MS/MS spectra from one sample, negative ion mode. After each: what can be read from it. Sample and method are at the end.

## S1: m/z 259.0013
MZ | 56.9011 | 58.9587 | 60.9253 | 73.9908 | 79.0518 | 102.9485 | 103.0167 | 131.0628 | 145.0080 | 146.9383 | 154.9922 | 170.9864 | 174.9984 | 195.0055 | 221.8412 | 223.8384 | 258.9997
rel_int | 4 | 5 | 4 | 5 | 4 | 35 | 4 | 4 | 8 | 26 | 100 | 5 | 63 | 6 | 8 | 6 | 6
Unknown. Retention time: 368 s. CE 35.

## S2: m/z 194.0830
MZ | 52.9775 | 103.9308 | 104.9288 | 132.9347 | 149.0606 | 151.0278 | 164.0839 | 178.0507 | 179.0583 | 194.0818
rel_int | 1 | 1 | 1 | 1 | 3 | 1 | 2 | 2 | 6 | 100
Likely formula C10H13NO3 ([M-H]-, ion C10H12NO3-). Retention time: 489 s. CE 35.
Annotated peaks: 194.0818 precursor; 179.0583 C9H9NO3-•; 178.0507 C9H8NO3- loss of CH4; 151.0278 C7H5NO3-•; 149.0606 C9H9O2- loss of CH3NO
Candidates for C10H13NO3 [M-H]-, with the chance of each: 0.15 2-tert-butyl-4-nitrophenol, CC(C)(C)c1cc([N+](=O)[O-])ccc1O; 0.85 something else

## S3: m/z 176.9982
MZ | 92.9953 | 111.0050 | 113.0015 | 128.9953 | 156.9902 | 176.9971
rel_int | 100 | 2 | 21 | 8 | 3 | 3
The ion is C4H2F5O2-. Retention time: 406 s. CE 35.
Annotated peaks: 176.9971 precursor; 113.0015 C3HF4- loss of CHFO2; 92.9953 C3F3- loss of CH2F2O2

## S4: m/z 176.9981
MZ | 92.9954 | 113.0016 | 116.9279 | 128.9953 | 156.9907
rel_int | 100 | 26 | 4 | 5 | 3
The ion is C4H2F5O2-. Retention time: 639 s. CE 35.
Annotated peaks: 113.0016 C3HF4- loss of CHFO2; 92.9954 C3F3- loss of CH2F2O2

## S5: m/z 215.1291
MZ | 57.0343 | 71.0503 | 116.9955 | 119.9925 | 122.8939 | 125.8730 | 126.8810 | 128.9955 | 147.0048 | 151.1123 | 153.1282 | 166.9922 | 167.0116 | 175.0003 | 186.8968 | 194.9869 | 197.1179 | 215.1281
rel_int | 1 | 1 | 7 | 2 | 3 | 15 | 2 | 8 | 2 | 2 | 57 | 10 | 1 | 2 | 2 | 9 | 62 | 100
Likely formula C11H20O4 ([M-H]-, ion C11H19O4-). Likely class: Fatty Acyls. Retention time: 403 s. CE 35.
Annotated peaks: 215.1281 precursor; 197.1179 C11H17O3- loss of H2O; 153.1282 C10H17O- loss of CH2O3
Candidates for C11H20O4 [M-H]-, with the chance of each: 0.29 Undecanedioic acid, O=C(O)CCCCCCCCCC(=O)O; 0.71 something else

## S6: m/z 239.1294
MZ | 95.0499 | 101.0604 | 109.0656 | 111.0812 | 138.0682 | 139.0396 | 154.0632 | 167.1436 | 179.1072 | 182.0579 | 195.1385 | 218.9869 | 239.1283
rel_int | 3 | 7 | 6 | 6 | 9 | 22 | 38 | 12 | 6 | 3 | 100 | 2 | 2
Likely formula C13H20O4 ([M-H]-, ion C13H19O4-). Retention time: 481 s. CE 35.
Annotated peaks: 239.1283 precursor; 195.1385 C12H19O2- loss of CO2; 179.1072 C11H15O2- loss of C2H4O2; 167.1436 C11H19O- loss of C2O3; 154.0632 C8H10O3-•; 139.0396 C7H7O3- loss of C6H12O; 111.0812 C7H11O- loss of C6H8O3; 109.0656 C7H9O- loss of C6H10O3; 101.0604 C5H9O2- loss of C8H10O2
Candidates for C13H20O4 [M-H]-, with the chance of each: 0.07 CC(C)CC(=O)C1=C(O)C(CC(C)C)OC1=O; 0.07 CC(C)(C)C(=O)C1(O)OC(=O)C=C1C(C)(C)C (in silico); 0.86 something else

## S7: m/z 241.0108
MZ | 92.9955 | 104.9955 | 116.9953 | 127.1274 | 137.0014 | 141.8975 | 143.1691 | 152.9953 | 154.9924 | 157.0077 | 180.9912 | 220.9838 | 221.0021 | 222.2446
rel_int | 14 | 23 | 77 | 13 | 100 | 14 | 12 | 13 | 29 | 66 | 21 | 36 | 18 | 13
The ion is C6H4F7O2-. Retention time: 366 s. CE 35.
Annotated peaks: 157.0077 C5H2F5- loss of CH2F2O2; 152.9953 C5HF4O- loss of CH3F3O; 137.0014 C5HF4- loss of CH3F3O2; 116.9953 C5F3- loss of CH4F4O2; 104.9955 C4F3- loss of C2H4F4O2; 92.9955 C3F3- loss of C3H4F4O2

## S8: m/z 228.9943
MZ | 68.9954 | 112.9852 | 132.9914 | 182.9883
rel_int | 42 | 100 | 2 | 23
The ion is C4H3F6O4-. Likely class: Organooxygen compounds. Retention time: 599 s. CE 35.
Annotated peaks: 182.9883 C3HF6O2- loss of CH2O2; 112.9852 C2F3O2- loss of C2H3F3O2; 68.9954 CF3- loss of C3H3F3O4

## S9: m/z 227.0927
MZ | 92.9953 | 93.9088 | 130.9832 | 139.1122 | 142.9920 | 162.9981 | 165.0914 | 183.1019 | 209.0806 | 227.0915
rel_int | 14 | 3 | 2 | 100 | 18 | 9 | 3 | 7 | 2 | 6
Likely formula C11H16O5 ([M-H]-, ion C11H15O5-). Retention time: 364 s. CE 35.
Annotated peaks: 227.0915 precursor; 183.1019 C10H15O3- loss of CO2; 139.1122 C9H15O- loss of C2O4
Candidates for C11H16O5 [M-H]-, with the chance of each: 0.07 CC1=CC(=O)OC1(O)CCC(C)CC(=O)O; 0.93 something else

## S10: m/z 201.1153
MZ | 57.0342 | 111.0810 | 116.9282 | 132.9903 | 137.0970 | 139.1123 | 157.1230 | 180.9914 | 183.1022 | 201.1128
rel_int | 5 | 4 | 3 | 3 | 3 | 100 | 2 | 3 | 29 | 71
Likely formula C10H18O4 ([M-H]-, ion C10H17O4-). Retention time: 379 s. CE 35.
Annotated peaks: 201.1128 precursor; 183.1022 C10H15O3- loss of H2O; 139.1123 C9H15O- loss of CH2O3; 111.0810 C7H11O- loss of C3H6O3; 57.0342 C3H5O- loss of C7H12O3
Candidates for C10H18O4 [M-H]-, with the chance of each: 0.16 Sebacic acid, O=C(O)CCCCCCCCC(=O)O; 0.84 something else

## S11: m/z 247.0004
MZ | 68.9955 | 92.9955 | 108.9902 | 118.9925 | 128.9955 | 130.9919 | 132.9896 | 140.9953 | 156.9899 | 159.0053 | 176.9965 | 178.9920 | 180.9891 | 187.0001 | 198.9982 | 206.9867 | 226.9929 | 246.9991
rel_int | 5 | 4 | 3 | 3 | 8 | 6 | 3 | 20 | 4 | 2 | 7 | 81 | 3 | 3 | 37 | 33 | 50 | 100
Likely formula C8H3F7O ([M-H]-, ion C8H2F7O-). Retention time: 468 s. CE 35.
Annotated peaks: 246.9991 precursor; 226.9929 C8HF6O- loss of HF; 176.9965 C7HF4O- loss of CHF3; 92.9955 C3F3- loss of C5H2F4O; 68.9955 CF3- loss of C7H2F4O
Candidates for C8H3F7O [M-H]-, with the chance of each: 0.10 4-fluoro-3,5-bis(trifluoromethyl)phenol, Oc1cc(C(F)(F)F)c(F)c(C(F)(F)F)c1; 0.08 2-fluoro-3,5-bis(trifluoromethyl)phenol, Oc1cc(C(F)(F)F)cc(C(F)(F)F)c1F; 0.07 3-fluoro-4,5-bis(trifluoromethyl)phenol, Oc1cc(F)c(C(F)(F)F)c(C(F)(F)F)c1; 0.04 2-fluoro-3,4-bis(trifluoromethyl)phenol, Oc1ccc(C(F)(F)F)c(C(F)(F)F)c1F; 0.04 3-fluoro-2,5-bis(trifluoromethyl)phenol, Oc1cc(C(F)(F)F)cc(F)c1C(F)(F)F; 0.67 something else

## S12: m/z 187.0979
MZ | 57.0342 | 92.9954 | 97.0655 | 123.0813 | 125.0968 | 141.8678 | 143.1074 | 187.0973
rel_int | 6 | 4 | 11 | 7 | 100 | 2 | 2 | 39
Putatively Azelaic acid (C9H16O4, [M-H]-): C(CCCC(=O)O)CCCC(=O)O The isomer Aspinonene (CC(O)C=CC(O)(CO)C1OC1C) fits about as well. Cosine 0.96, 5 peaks. Retention time: 352 s. CE 35.
Annotated peaks: 187.0973 precursor; 143.1074 C8H15O2- loss of CO2; 125.0968 C8H13O- loss of CH2O3; 123.0813 C8H11O- loss of CH2O2 + H2O; 97.0655 C6H9O- loss of C3H6O3; 57.0342 C3H5O- loss of C6H10O3

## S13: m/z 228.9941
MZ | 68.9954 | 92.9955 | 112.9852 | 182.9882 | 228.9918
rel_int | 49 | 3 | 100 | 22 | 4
The ion is C4H3F6O4-. Likely class: Organooxygen compounds. Retention time: 357 s. CE 35.
Annotated peaks: 228.9918 precursor; 182.9882 C3HF6O2- loss of CH2O2; 112.9852 C2F3O2- loss of C2H3F3O2; 68.9954 CF3- loss of C3H3F3O4

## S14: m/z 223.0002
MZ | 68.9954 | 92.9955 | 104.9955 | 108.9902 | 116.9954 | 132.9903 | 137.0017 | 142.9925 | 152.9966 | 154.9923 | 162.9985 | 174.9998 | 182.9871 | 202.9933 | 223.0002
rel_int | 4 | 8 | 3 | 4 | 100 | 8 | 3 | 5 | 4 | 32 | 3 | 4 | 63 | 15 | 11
Likely formula C6H3F7O ([M-H]-, ion C6H2F7O-). Retention time: 424 s. CE 35.
Annotated peaks: 223.0002 precursor; 202.9933 C6HF6O- loss of HF; 142.9925 C4F5- loss of C2H2F2O; 116.9954 C5F3- loss of CH2F4O; 108.9902 C3F3O- loss of C3H2F4; 92.9955 C3F3- loss of C3H2F4O

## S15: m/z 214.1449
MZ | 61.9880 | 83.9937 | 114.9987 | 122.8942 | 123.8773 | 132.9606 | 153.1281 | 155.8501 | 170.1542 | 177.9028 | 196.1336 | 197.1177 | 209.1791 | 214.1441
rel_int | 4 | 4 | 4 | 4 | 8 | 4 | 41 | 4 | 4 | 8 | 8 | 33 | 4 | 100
Likely formula C11H21NO3 ([M-H]-, ion C11H20NO3-). Likely class: Fatty Acyls. Retention time: 365 s. CE 35.
Annotated peaks: 214.1441 precursor; 197.1177 C11H17O3- loss of NH3; 196.1336 C11H18NO2- loss of H2O; 170.1542 C10H20NO- loss of CO2; 153.1281 C10H17O- loss of CH3NO2
Candidates for C11H21NO3 [M-H]-, with the chance of each: 0.15 11-amino-11-oxoundecanoic acid, NC(=O)CCCCCCCCCC(=O)O (in silico); 0.85 something else

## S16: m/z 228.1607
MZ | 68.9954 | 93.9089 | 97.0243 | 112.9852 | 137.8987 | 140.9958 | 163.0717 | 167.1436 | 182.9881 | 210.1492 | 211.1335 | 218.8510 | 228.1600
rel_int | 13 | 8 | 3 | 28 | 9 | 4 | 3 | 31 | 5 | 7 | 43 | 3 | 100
Likely formula C12H23NO3 ([M-H]-, ion C12H22NO3-). Likely class: Fatty Acyls. Retention time: 389 s. CE 35.
Annotated peaks: 228.1600 precursor; 211.1335 C12H19O3- loss of NH3; 210.1492 C12H20NO2- loss of H2O; 167.1436 C11H19O- loss of CH3NO2
Candidates for C12H23NO3 [M-H]-, with the chance of each: 0.17 12-amino-12-oxododecanoic acid, NC(=O)CCCCCCCCCCC(=O)O (in silico); 0.83 something else

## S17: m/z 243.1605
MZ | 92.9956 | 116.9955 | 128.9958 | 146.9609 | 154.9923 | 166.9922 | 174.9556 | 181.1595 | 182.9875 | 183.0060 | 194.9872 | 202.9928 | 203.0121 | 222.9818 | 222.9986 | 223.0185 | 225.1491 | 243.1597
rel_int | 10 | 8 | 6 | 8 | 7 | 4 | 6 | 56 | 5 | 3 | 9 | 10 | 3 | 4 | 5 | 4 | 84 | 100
Likely formula C13H24O4 ([M-H]-, ion C13H23O4-). Likely class: Fatty Acyls. Retention time: 447 s. CE 35.
Annotated peaks: 243.1597 precursor; 225.1491 C13H21O3- loss of H2O; 181.1595 C12H21O- loss of CH2O3
Candidates for C13H24O4 [M-H]-, with the chance of each: 0.15 Brassylic acid, O=C(O)CCCCCCCCCCCC(=O)O; 0.85 something else

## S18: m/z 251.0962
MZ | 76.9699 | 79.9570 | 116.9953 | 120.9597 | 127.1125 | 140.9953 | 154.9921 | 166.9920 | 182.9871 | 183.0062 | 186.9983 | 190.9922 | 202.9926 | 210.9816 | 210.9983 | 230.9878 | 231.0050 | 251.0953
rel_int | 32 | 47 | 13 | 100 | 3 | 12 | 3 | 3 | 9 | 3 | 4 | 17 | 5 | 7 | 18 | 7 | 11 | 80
Likely formula C10H20O5S ([M-H]-, ion C10H19O5S-). Likely class: Organic sulfonic acids and derivatives. Retention time: 453 s. CE 35.
Annotated peaks: 251.0953 precursor; 120.9597 C2HO4S- loss of C8H18O; 76.9699 CHO2S- loss of C9H18O3
Candidates for C10H20O5S [M-H]-, with the chance of each: 0.45 2-octoxy-2-oxoethanesulfonic acid, CCCCCCCCOC(=O)CS(=O)(=O)O; 0.03 CCCCC(CC)COC(=O)CS(=O)(=O)O (in silico); 0.52 something else

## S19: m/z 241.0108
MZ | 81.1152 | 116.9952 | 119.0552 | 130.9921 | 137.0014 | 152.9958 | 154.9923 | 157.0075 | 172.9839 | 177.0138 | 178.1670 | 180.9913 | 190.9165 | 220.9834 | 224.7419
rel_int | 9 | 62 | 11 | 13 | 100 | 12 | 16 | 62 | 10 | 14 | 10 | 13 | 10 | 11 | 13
The ion is C6H4F7O2-. Retention time: 343 s. CE 35.
Annotated peaks: 177.0138 C5H3F6- loss of CHFO2; 172.9839 C2F7O- loss of C4H4O; 157.0075 C5H2F5- loss of CH2F2O2; 152.9958 C5HF4O- loss of CH3F3O; 137.0014 C5HF4- loss of CH3F3O2; 116.9952 C5F3- loss of CH4F4O2

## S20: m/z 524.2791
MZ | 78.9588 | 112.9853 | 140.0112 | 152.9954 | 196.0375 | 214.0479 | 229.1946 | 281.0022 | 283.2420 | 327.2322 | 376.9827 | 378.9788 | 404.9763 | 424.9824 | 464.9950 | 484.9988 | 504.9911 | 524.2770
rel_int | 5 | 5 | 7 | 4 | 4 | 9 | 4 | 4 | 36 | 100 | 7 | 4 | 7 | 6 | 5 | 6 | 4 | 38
Fragments are those of a lysophosphatidylethanolamine. Mass fits LPE 22:6, C27H44NO7P, as [M-H]-. Retention time: 514 s. CE 35.
Annotated peaks: 524.2770 precursor; 327.2322 C22H31O2- loss of C5H12NO5P; 283.2420 C21H31-; 229.1946 C17H25-; 214.0479 C5H13NO6P-; 196.0375 C5H11NO5P-; 152.9954 C3H6O5P-; 140.0112 C2H7NO4P-; 78.9588 O3P-

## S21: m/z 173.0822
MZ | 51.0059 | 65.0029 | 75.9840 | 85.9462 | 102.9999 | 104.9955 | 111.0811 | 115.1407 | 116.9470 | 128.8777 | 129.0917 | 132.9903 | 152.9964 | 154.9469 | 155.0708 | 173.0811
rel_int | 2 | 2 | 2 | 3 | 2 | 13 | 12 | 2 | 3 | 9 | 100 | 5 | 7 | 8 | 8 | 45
The ion is C8H13O4-. Likely class: Fatty Acyls. Retention time: 349 s. CE 35.
Annotated peaks: 173.0811 precursor; 155.0708 C8H11O3- loss of H2O; 129.0917 C7H13O2- loss of CO2; 111.0811 C7H11O- loss of CH2O3

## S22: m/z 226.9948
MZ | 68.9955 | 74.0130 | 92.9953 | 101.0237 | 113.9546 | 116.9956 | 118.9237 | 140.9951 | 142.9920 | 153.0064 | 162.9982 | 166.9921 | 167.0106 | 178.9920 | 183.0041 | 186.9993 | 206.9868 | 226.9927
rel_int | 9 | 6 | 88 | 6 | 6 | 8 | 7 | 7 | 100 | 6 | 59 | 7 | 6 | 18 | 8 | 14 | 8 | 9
The ion is C5H2F7O2-. Retention time: 654 s. CE 35.
Annotated peaks: 226.9927 precursor; 183.0041 C4H2F7- loss of CO2; 166.9921 C3HF6O- loss of C2HFO; 162.9982 C4HF6- loss of CHFO2; 142.9920 C4F5- loss of CH2F2O2; 116.9956 C5F3- loss of H2F4O2; 92.9953 C3F3- loss of C2H2F4O2; 68.9955 CF3- loss of C4H2F4O2

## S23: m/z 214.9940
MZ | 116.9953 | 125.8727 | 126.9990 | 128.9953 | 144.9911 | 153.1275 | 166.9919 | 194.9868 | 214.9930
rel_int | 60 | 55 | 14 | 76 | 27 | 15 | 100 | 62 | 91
Likely formula C7H2F6O ([M-H]-, ion C7HF6O-). Likely class: Benzene and substituted derivatives. Retention time: 394 s. CE 35.
Annotated peaks: 214.9930 precursor; 194.9868 C7F5O- loss of HF; 166.9919 C6F5- loss of CHFO; 116.9953 C5F3- loss of C2HF3O
Candidates for C7H2F6O [M-H]-, with the chance of each: 0.17 4-(difluoromethyl)-2,3,5,6-tetrafluorophenol, Oc1c(F)c(F)c(C(F)F)c(F)c1F; 0.13 2,3,6-trifluoro-4-(trifluoromethyl)phenol, Oc1c(F)cc(C(F)(F)F)c(F)c1F; 0.04 2-(difluoromethyl)-3,4,5,6-tetrafluorophenol, Oc1c(F)c(F)c(F)c(F)c1C(F)F; 0.04 2,3,6-trifluoro-5-(trifluoromethyl)phenol, Oc1c(F)c(F)cc(C(F)(F)F)c1F; 0.04 2,3,4-trifluoro-5-(trifluoromethyl)phenol, Oc1cc(C(F)(F)F)c(F)c(F)c1F; 0.58 something else

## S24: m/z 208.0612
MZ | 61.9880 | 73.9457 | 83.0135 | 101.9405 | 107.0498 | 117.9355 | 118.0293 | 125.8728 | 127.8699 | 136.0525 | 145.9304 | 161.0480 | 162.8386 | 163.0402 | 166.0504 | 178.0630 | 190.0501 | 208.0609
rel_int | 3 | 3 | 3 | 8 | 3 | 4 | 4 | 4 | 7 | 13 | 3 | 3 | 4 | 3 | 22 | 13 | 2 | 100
The ion is C10H10NO4-. Retention time: 430 s. CE 35.
Annotated peaks: 208.0609 precursor; 190.0501 C10H8NO3- loss of H2O; 166.0504 C8H8NO3- loss of C2H2O; 163.0402 C9H7O3- loss of CH3NO; 161.0480 C9H7NO2-•; 136.0525 C8H8O2-•; 118.0293 C7H4NO- loss of C3H6O3; 107.0498 C7H7O- loss of C3H3NO3; 83.0135 C4H3O2- loss of C6H7NO2

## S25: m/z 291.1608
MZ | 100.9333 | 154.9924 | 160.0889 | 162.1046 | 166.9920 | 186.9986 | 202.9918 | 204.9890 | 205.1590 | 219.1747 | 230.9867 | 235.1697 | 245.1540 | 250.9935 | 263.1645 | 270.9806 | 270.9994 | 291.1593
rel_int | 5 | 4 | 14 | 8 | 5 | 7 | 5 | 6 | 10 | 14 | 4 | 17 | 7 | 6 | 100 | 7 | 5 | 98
The ion is C17H23O4-. Retention time: 510 s. CE 35.
Annotated peaks: 291.1593 precursor; 263.1645 C16H23O3- loss of CO; 245.1540 C16H21O2- loss of CH2O2; 235.1697 C15H23O2- loss of C2O2; 219.1747 C15H23O- loss of C2O3; 205.1590 C14H21O- loss of C3H2O3; 160.0889 C11H12O-•

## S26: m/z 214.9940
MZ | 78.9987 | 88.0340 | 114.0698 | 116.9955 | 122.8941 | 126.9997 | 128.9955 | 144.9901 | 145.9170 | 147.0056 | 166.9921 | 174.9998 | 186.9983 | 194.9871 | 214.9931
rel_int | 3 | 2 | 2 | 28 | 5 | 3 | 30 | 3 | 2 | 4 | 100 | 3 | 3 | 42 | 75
Likely formula C7H2F6O ([M-H]-, ion C7HF6O-). Likely class: Benzene and substituted derivatives. Retention time: 445 s. CE 35.
Annotated peaks: 214.9931 precursor; 194.9871 C7F5O- loss of HF; 116.9955 C5F3- loss of C2HF3O
Candidates for C7H2F6O [M-H]-, with the chance of each: 0.17 4-(difluoromethyl)-2,3,5,6-tetrafluorophenol, Oc1c(F)c(F)c(C(F)F)c(F)c1F; 0.13 2,3,6-trifluoro-4-(trifluoromethyl)phenol, Oc1c(F)cc(C(F)(F)F)c(F)c1F; 0.04 2-(difluoromethyl)-3,4,5,6-tetrafluorophenol, Oc1c(F)c(F)c(F)c(F)c1C(F)F; 0.04 2,3,6-trifluoro-5-(trifluoromethyl)phenol, Oc1c(F)c(F)cc(C(F)(F)F)c1F; 0.04 2,3,4-trifluoro-5-(trifluoromethyl)phenol, Oc1cc(C(F)(F)F)c(F)c(F)c1F; 0.58 something else

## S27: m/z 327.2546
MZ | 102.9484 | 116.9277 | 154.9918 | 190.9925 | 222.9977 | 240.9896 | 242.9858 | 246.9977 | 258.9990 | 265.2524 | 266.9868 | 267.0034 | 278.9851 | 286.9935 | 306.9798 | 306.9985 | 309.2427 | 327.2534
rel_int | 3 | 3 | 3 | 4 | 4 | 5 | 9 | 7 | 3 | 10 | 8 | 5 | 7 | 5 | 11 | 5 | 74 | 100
The ion is C19H35O4-. Retention time: 532 s. CE 35.
Annotated peaks: 327.2534 precursor; 309.2427 C19H33O3- loss of H2O; 265.2524 C18H33O- loss of CH2O3

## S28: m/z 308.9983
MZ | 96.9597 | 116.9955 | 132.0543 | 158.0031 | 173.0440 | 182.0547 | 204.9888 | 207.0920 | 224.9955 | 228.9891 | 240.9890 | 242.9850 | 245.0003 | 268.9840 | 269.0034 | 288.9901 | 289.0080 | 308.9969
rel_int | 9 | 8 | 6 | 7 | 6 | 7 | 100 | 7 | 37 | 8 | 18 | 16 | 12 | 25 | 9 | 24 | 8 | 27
The ion is C7H5F7NaO4-. This ion alone may not settle the call. Retention time: 638 s. CE 35.
Annotated peaks: 308.9969 precursor; 288.9901 C7H4F6NaO4- loss of HF; 269.0034 C7H4F7O3- loss of HNaO; 245.0003 C6H4F6NaO2- loss of CHFO2; 242.9850 C6H2F6NaO2- loss of CH3FO2; 240.9890 C6H3F5NaO3- loss of CH2F2O; 228.9891 C5H3F5NaO3- loss of C2H2F2O; 224.9955 C6H3F5NaO2- loss of CH2F2O2

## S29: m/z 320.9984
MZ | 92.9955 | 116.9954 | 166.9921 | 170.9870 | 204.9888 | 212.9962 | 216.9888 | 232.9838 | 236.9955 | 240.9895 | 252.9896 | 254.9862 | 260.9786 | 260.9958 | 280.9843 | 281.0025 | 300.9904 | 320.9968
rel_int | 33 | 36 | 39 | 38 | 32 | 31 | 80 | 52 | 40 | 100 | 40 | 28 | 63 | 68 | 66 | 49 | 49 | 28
Unassigned. Retention time: 463 s. CE 35.

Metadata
Source: Homo sapiens
Acquired on: Thermo Orbitrap Fusion Lumos Tribrid
Preparation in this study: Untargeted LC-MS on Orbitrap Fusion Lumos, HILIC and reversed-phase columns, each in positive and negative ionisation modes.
Sample metadata: method: reversed-phase negative mode; material: pre-infusion CD19 CAR-T cells; clinical group: leukemia; outcome: Short term responders; sample source: CAR-T cells
Data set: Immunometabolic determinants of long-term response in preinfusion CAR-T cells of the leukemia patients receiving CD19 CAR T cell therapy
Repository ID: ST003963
